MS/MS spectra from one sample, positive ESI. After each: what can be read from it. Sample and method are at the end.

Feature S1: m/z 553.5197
97.102 ... 20 [C7H13+] / 121.102 ... 30 [C9H13+] / 135.117 ... 37 [C10H15+]
149.133 ... 38 [C11H17+] / 163.149 ... 27 [C12H19+] / 177.164 ... 22 [C13H21+]
247.243 ... 100 [C18H31+] / 248.246 ... 25 / 265.253 ... 87 [C18H33O+]
297.280 ... 39 [C19H37O2+]
Assignment: Ion formula C35H69O4+; adduct and structure open. Elutes at 10.3 min.

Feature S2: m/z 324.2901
125.987 ... 2 / 194.119 ... 2 / 199.171 ... 1 [C12H23O2+ loss of C8H15N]
213.186 ... 1 [C13H25O2+ loss of C7H13N] / 247.241 ... 4 [C18H31+ loss of C2H7NO2] / 265.254 ... 13 [C18H33O+ loss of C2H5NO]
266.256 ... 2 / 283.264 ... 30 [C18H35O2+ loss of C2H3N] / 284.269 ... 6
324.290 ... 100 [C20H38NO2+ precursor]
Assignment: Ion formula C20H38NO2+; adduct and structure open. Elutes at 7.1 min.

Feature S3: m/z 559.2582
250.102 ... 25 [C17H13FN+] / 276.118 ... 12 [C19H15FN+] / 292.151 ... 30 [C20H19FN+]
293.153 ... 7 / 362.157 ... 7 / 380.165 ... 15
422.209 ... 12 / 440.223 ... 100 / 441.225 ... 31
466.202 ... 16
Assignment: Ion C33H36FN2O5+, likely [M+H]+ of C33H35FN2O5; structure open. Class: Pyrroles. Elutes at 5.8 min.

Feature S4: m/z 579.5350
121.101 ... 26 [C9H13+] / 135.117 ... 39 [C10H15+] / 149.133 ... 35 [C11H17+]
163.149 ... 24 [C12H19+] / 177.164 ... 20 [C13H21+] / 247.243 ... 100 [C18H31+]
248.246 ... 23 / 265.253 ... 88 [C18H33O+] / 297.280 ... 36 [C19H37O2+]
576.504 ... 20
Assignment: Ion formula probably C37H71O4+. Elutes at 10.3 min.

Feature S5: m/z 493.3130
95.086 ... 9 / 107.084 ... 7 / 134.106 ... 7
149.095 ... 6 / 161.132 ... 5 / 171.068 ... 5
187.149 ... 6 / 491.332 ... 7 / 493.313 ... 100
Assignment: No annotation. Elutes at 6.7 min.

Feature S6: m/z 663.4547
383.141 ... 7 [C22H24O4P+] / 439.205 ... 31 [C26H32O4P+] / 440.204 ... 8
495.266 ... 100 [C30H40O4P+ loss of C12H24] / 496.269 ... 25 / 551.328 ... 68 [C34H48O4P+ loss of C8H16]
552.334 ... 24 / 607.390 ... 31 [C38H56O4P+ loss of C4H8] / 608.390 ... 10
663.452 ... 13 [C42H64O4P+ precursor]
Assignment: Putatively Tris(2,4-di-tert-butylphenyl)phosphate (C42H63O4P, [M+H]+): CC(C)(C)c1ccc(OP(=O)(Oc2ccc(C(C)(C)C)cc2C(C)(C)C)Oc2ccc(C(C)(C)C)cc2C(C)(C)C)c(C(C)(C)C)c1. Elutes at 10.9 min.

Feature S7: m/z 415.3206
85.029 ... 36 / 145.101 ... 27 [C11H13+] / 159.116 ... 27 [C12H15+]
173.134 ... 14 [C13H17+] / 213.165 ... 20 [C16H21+] / 227.178 ... 15
255.209 ... 15 / 397.309 ... 100 [C27H41O2+ loss of H2O] / 398.313 ... 42
413.305 ... 15
Assignment: trihydroxycholestanoic acid, C27H46O5, [M+H-2H2O]+, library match (level 2). SMILES CC(CCCC(C)C1CCC2C3C(O)CC4CC(O)CCC4(C)C3CC(O)C12C)C(=O)O. Elutes at 6.0 min.

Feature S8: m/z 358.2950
85.029 ... 100 [C4H5O2+] / 86.032 ... 4 / 95.086 ... 3
109.103 ... 3 / 144.102 ... 26 [C7H14NO2+] / 197.189 ... 9 [C13H25O+ loss of C7H15NO3]
215.199 ... 3 / 299.222 ... 28 [C17H31O4+ loss of C3H9N] / 300.224 ... 4
358.295 ... 57 [C20H40NO4+ precursor]
Assignment: Lipid: CAR 13:0 (C20H39NO4, [M+H]+). Elutes at 5.6 min.

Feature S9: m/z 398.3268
81.070 ... 13 [C6H9+] / 85.028 ... 100 [C4H5O2+] / 86.032 ... 11
137.133 ... 8 [C10H17+] / 144.102 ... 11 [C7H14NO2+] / 284.195 ... 12
328.185 ... 9 / 339.253 ... 42 [C20H35O4+ loss of C3H9N] / 383.329 ... 8
398.324 ... 91 [C23H44NO4+ precursor]
Assignment: acylcarnitine; CAR 16:1; C23H43NO4; [M+H]+. The chain is known only by its carbons and double bonds. Elutes at 6.2 min.

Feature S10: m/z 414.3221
85.029 ... 12 [C4H5O2+] / 95.087 ... 44 [C7H11+] / 109.101 ... 24 [C8H13+]
123.117 ... 20 [C9H15+] / 137.131 ... 17 / 144.102 ... 13 [C7H14NO2+]
211.146 ... 13 / 211.206 ... 36 [C14H27O+] / 355.246 ... 12 [C20H35O5+ loss of C3H9N]
414.321 ... 100 [C23H44NO5+ precursor]
Assignment: Ion formula C23H44NO5+; adduct and structure open. Elutes at 5.9 min.

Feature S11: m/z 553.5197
109.100 ... 25 [C8H13+] / 121.102 ... 25 [C9H13+] / 135.118 ... 54 [C10H15+]
149.132 ... 39 [C11H17+] / 177.165 ... 23 [C13H21+] / 247.243 ... 100 [C18H31+]
265.253 ... 99 [C18H33O+] / 297.279 ... 37 [C19H37O2+] / 550.630 ... 48
551.633 ... 28
Assignment: Ion formula C35H69O4+; adduct and structure open. Class: Fatty Acyls. Elutes at 10.3 min.

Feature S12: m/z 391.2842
245.140 ... 3 / 254.145 ... 3 / 306.207 ... 3
337.240 ... 7 [C20H33O4+ loss of C4H6] / 355.264 ... 23 [C24H35O2+ loss of 2 H2O] / 356.270 ... 7
368.280 ... 5 / 373.274 ... 59 [C24H37O3+ loss of H2O] / 374.277 ... 15
391.285 ... 100 [C24H39O4+ precursor]
Assignment: Ion formula C24H39O4+; adduct and structure open. Possibly formed in the source. Elutes at 5.5 min.

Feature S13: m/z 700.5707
264.270 ... 100 [C18H34N+] / 265.273 ... 8 / 282.279 ... 13 [C18H36NO+]
348.285 ... 8 / 502.498 ... 8 [C34H64NO+ loss of C6H14O7] / 520.508 ... 10 [C34H66NO2+ loss of C6H12O6]
558.526 ... 7 [C37H68NO2+ loss of C3H10O6] / 560.507 ... 11 / 658.483 ... 8
698.483 ... 7
Assignment: Head-group and chain ions give hexosylceramide: HexCer 18:1;O2/16:0, C40H77NO8, [M+H]+. Elutes at 9.7 min.

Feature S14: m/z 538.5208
252.270 ... 10 [C17H34N+] / 253.274 ... 4 / 264.269 ... 100 [C18H34N+]
265.273 ... 20 / 266.276 ... 2 / 282.280 ... 20 [C18H36NO+]
283.285 ... 4 / 520.508 ... 2
Assignment: Level 3: Cer 18:1;O2/16:0 | C34H67NO3 | [M+H]+. Elutes at 10.5 min.

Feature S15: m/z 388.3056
85.029 ... 100 [C4H5O2+] / 133.101 ... 20 [C10H13+] / 135.118 ... 21 [C10H15+]
145.101 ... 29 [C11H13+] / 147.118 ... 32 [C11H15+] / 159.118 ... 37 [C12H15+]
173.133 ... 24 [C13H17+] / 337.252 ... 19 / 355.263 ... 53
388.305 ... 78 [C21H42NO5+ precursor]
Assignment: [M+H]+ of CAR 14:0;O, C21H41NO5 (rule-based lipid annotation). Only the carbons, unsaturation and extra oxygens of the chain are known. Elutes at 5.4 min.

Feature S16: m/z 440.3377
85.028 ... 63 [C4H5O2+] / 86.033 ... 10 / 95.086 ... 10 [C7H11+]
107.087 ... 8 [C8H11+] / 121.103 ... 11 [C9H13+] / 135.116 ... 10 [C10H15+]
144.102 ... 17 [C7H14NO2+] / 145.049 ... 16 [C6H9O4+] / 145.099 ... 7
440.335 ... 100 [C25H46NO5+ precursor]
Assignment: [M+H]+ of CAR 18:2;O, C25H45NO5 (rule-based lipid annotation). Elutes at 5.9 min.

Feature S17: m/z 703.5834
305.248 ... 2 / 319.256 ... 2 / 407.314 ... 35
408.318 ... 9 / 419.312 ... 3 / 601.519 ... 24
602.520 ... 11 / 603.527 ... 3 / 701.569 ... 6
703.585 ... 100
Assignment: No annotation. Elutes at 10.5 min.

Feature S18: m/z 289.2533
81.070 ... 46 [C6H9+] / 93.070 ... 51 [C7H9+ loss of C13H24O] / 107.086 ... 94 [C8H11+ loss of C12H22O]
109.102 ... 55 [C8H13+ loss of C12H20O] / 121.102 ... 100 [C9H13+ loss of C11H20O] / 133.102 ... 59 [C10H13+ loss of C10H20O]
135.118 ... 53 [C10H15+ loss of C10H18O] / 147.117 ... 64 [C11H15+ loss of C9H18O] / 149.132 ... 76 [C11H17+ loss of C9H16O]
161.133 ... 65 [C12H17+ loss of C8H16O]
Assignment: Ion formula C20H33O+; adduct and structure open. Elutes at 6.6 min.

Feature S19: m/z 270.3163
102.129 ... 5 [C6H16N+ loss of C12H24] / 184.202 ... 5 / 186.222 ... 39 [C12H28N+ loss of C6H12]
254.249 ... 5 / 270.317 ... 100 [C18H40N+ precursor]
Assignment: Ion formula C18H40N+; adduct and structure open. Elutes at 10.8 min.

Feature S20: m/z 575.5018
109.101 ... 2 / 121.101 ... 3 / 135.119 ... 4 [C10H15+]
163.150 ... 3 [C12H19+] / 177.056 ... 2 / 247.243 ... 3
319.259 ... 12 [C19H36NaO2+] / 572.490 ... 4 / 573.496 ... 7
575.501 ... 100
Assignment: Ion formula C35H68NaO4+; adduct and structure open. This ion alone may not settle the call. Elutes at 10.1 min.

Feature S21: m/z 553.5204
135.117 ... 29 [C10H15+] / 149.133 ... 40 [C11H17+] / 163.149 ... 40 [C12H19+]
177.165 ... 26 [C13H21+] / 247.243 ... 100 [C18H31+] / 264.269 ... 61
265.255 ... 67 [C18H33O+] / 297.279 ... 29 [C19H37O2+] / 550.630 ... 80
551.629 ... 31
Assignment: Ion formula C35H69O4+; adduct and structure open. Class: Fatty Acyls. Elutes at 10.2 min.

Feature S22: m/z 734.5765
264.268 ... 24 [C18H34N+] / 282.280 ... 59 [C18H36NO+] / 283.283 ... 10
300.290 ... 21 [C18H38NO2+] / 536.503 ... 15 [C34H66NO3+ loss of C6H14O7] / 554.514 ... 100 [C34H68NO4+ loss of C6H12O6]
555.518 ... 38 / 556.520 ... 11 / 572.524 ... 35 [C34H70NO5+ loss of C6H10O5]
573.530 ... 17 [C38H69O3+ loss of C2H11NO7]
Assignment: Ion C40H80NO10+, likely [M+H]+ of C40H79NO10; structure open. Class: Sphingolipids. Elutes at 9.2 min.

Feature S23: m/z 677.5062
128.032 ... 1 [C3H7NNaO3+] / 417.276 ... 2 [C22H38N2NaO4+] / 435.284 ... 11 [C22H40N2NaO5+]
436.285 ... 3 / 538.520 ... 2 [C34H68NO3+ loss of C3H2NNaO4] / 572.464 ... 2
590.479 ... 10 / 591.478 ... 5 / 659.497 ... 4 [C37H68N2NaO6+ loss of H2O]
677.507 ... 100 [C37H70N2NaO7+ precursor]
Assignment: Ion C37H70N2NaO7+, likely [M+Na]+ of C37H70N2O7; structure open. Elutes at 10.0 min.
Ranked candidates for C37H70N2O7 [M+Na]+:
- 0.48 CC(C)CCCCCCCCCCCC(=O)OC(CCCCCCCCCCCC(C)C)CC(=O)NCC(=O)NC(CO)C(=O)O
- 0.07 NAGlySer 15:0/17:0, CCCCCCCCCCCCCCC(=O)OC(CCCCCCCC)CCCCCCCC(=O)NCC(=O)NC(CO)C(=O)O
- 0.05 CCCC(C)CCCCCCCCCC(CC(=O)NCC(=O)NC(CO)C(=O)O)OC(=O)CCCCCCCCCCCC(C)C
- 0.40 other

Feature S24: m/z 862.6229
252.270 ... 7 [C17H34N+] / 264.269 ... 100 [C18H34N+] / 265.273 ... 19
282.280 ... 13 [C18H36NO+] / 502.499 ... 13 [C34H64NO+] / 503.503 ... 5
520.510 ... 67 [C34H66NO2+] / 521.513 ... 25 / 844.612 ... 13 [C46H86NO12+ loss of H2O]
845.618 ... 7
Assignment: Lipid Hex2Cer 18:1;O2/16:0 (C46H87NO13, [M+H]+), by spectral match. Double-bond positions are not determined. Elutes at 9.3 min.

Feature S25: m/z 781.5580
155.069 ... 5 / 337.253 ... 27 [C24H33O+] / 338.260 ... 7
355.263 ... 100 [C24H35O2+] / 356.266 ... 21 / 357.271 ... 4
373.274 ... 79 [C24H37O3+] / 374.278 ... 19 / 391.283 ... 22 [C24H39O4+]
392.286 ... 5
Assignment: Ion formula C48H77O8+; adduct and structure open. Elutes at 5.6 min.

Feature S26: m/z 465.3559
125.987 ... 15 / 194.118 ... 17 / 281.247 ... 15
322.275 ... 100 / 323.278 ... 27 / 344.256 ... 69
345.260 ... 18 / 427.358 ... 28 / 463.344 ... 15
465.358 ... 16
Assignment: Unassigned. Elutes at 6.7 min.

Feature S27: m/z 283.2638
171.139 ... 3 [C10H19O2+ loss of C8H16] / 185.154 ... 4 [C11H21O2+ loss of C7H14] / 199.170 ... 4 [C12H23O2+ loss of C6H12]
213.185 ... 3 [C13H25O2+ loss of C5H10] / 227.201 ... 3 [C14H27O2+ loss of C4H8] / 247.243 ... 10 [C18H31+ loss of 2 H2O]
248.245 ... 2 / 265.253 ... 43 [C18H33O+ loss of H2O] / 266.257 ... 8
283.264 ... 100 [C18H35O2+ precursor]
Assignment: Ion formula C18H35O2+; adduct and structure open. Elutes at 7.0 min.

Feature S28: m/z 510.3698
109.102 ... 18 [C8H13+] / 135.117 ... 28 [C10H15+] / 142.026 ... 92 [C2H9NO4P+]
147.118 ... 43 [C11H15+] / 161.133 ... 50 [C12H17+] / 175.149 ... 20 [C13H19+]
215.180 ... 15 [C16H23+] / 259.241 ... 13 [C19H31+] / 369.351 ... 100 [C27H45+ loss of C2H8NO4P]
370.353 ... 40
Assignment: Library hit: CC(C)CCCC(C)C1CCC2C3CC=C4CC(OP(=O)(O)OCCN)CCC4(C)C3CCC12C; C29H52NO4P; [M+H]+. Elutes at 7.9 min.

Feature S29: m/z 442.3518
85.029 ... 56 [C4H5O2+] / 95.085 ... 8 [C7H11+] / 109.101 ... 8 [C8H13+]
144.102 ... 9 [C7H14NO2+] / 145.050 ... 13 [C6H9O4+] / 352.247 ... 9
439.276 ... 26 / 440.284 ... 11 / 440.332 ... 8
442.353 ... 100 [C25H48NO5+ precursor]
Assignment: acylcarnitine; CAR 18:1;O; C25H47NO5; [M+H]+. Elutes at 6.2 min.

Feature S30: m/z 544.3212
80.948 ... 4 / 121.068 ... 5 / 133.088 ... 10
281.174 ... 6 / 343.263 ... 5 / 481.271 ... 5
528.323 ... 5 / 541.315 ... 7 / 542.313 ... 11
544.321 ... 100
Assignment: Unknown. Elutes at 6.2 min.

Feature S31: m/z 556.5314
252.270 ... 49 [C17H34N+] / 253.273 ... 11 / 268.261 ... 16
270.281 ... 67 [C17H36NO+] / 271.284 ... 14 / 284.301 ... 9
520.512 ... 37 [C34H66NO2+ loss of 2 H2O] / 521.516 ... 15 / 538.517 ... 100 [C34H68NO3+ loss of H2O]
539.522 ... 44
Assignment: Ion C34H70NO4+, likely [M+H]+ of C34H69NO4; structure open. Class: Sphingolipids. Elutes at 10.0 min.

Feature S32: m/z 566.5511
252.268 ... 9 [C17H34N+] / 264.269 ... 100 [C18H34N+] / 265.273 ... 17
282.279 ... 13 [C18H36NO+] / 283.277 ... 3 / 284.291 ... 2
548.547 ... 3 / 566.554 ... 5 [C36H72NO3+ precursor]
Assignment: Head-group and chain ions give ceramide: Cer 18:1;O2/18:0, C36H71NO3, [M+H]+. Elutes at 11.3 min.

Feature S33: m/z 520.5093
252.270 ... 10 [C17H34N+] / 253.268 ... 4 / 264.269 ... 100 [C18H34N+]
265.272 ... 23 / 282.279 ... 14 [C18H36NO+] / 283.287 ... 3
520.502 ... 3
Assignment: Ion formula C34H66NO2+; adduct and structure open. Elutes at 10.6 min.

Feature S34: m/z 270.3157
85.102 ... 1 / 102.129 ... 3 [C6H16N+ loss of C12H24] / 114.127 ... 1
143.086 ... 1 / 184.206 ... 4 [C12H26N+ loss of C6H14] / 186.222 ... 32 [C12H28N+ loss of C6H12]
187.224 ... 4 / 270.316 ... 100 [C18H40N+ precursor]
Assignment: Ion formula C18H40N+; adduct and structure open. Elutes at 5.9 min.

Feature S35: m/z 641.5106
106.051 ... 16 [C3H8NO3+] / 145.061 ... 48 [C5H9N2O3+] / 237.221 ... 100 [C16H29O+]
238.225 ... 19 / 266.249 ... 44 [C17H32NO+] / 294.244 ... 64 [C18H32NO2+]
295.246 ... 13 / 312.253 ... 27 [C18H34NO3+] / 381.275 ... 27 [C21H37N2O4+]
399.286 ... 20 [C21H39N2O5+]
Assignment: Ion formula C36H69N2O7+; adduct and structure open. Elutes at 9.8 min.

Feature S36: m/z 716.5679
252.269 ... 19 [C17H34N+] / 264.269 ... 100 [C18H34N+] / 265.272 ... 22
282.280 ... 13 [C18H36NO+] / 506.495 ... 8 [C33H64NO2+] / 518.492 ... 30 [C34H64NO2+ loss of C6H14O7]
519.497 ... 11 / 536.504 ... 20 [C34H66NO3+ loss of C6H12O6] / 537.508 ... 8
698.556 ... 9 [C40H76NO8+ loss of H2O]
Assignment: Ion C40H78NO9+, likely [M+H]+ of C40H77NO9; structure open. Elutes at 9.5 min.

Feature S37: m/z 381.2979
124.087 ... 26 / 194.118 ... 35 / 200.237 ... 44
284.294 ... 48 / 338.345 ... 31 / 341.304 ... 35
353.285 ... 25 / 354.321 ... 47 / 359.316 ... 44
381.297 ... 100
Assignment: No annotation. Elutes at 8.4 min.

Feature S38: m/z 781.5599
319.242 ... 3 / 337.253 ... 30 [C24H33O+] / 338.256 ... 8
355.263 ... 100 [C24H35O2+] / 356.267 ... 27 / 357.270 ... 3
373.273 ... 83 [C24H37O3+] / 374.276 ... 24 / 391.284 ... 26 [C24H39O4+]
392.287 ... 7
Assignment: Ion formula C48H77O8+; adduct and structure open. Elutes at 5.5 min.

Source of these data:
Organism: Homo sapiens
Mass spectrometer: maXis
Study design: Fecal samples from people with HIV who use opioids and methamphetamine were profiled by untargeted metabolomics. Each sample was run with and without a buffer, alongside blanks and standard mixes. The design mainly compares the two preparations.
Preparation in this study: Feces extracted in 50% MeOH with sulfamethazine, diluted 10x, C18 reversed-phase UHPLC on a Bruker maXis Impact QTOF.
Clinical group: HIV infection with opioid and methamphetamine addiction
Material: feces
Method: C18 RP-UHPLC, Bruker maXis Impact
Treatment: no buffer
Extract: 50% methanol
Title: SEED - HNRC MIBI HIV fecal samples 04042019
Tags: CMI, SEED, HIV, fecal, Human
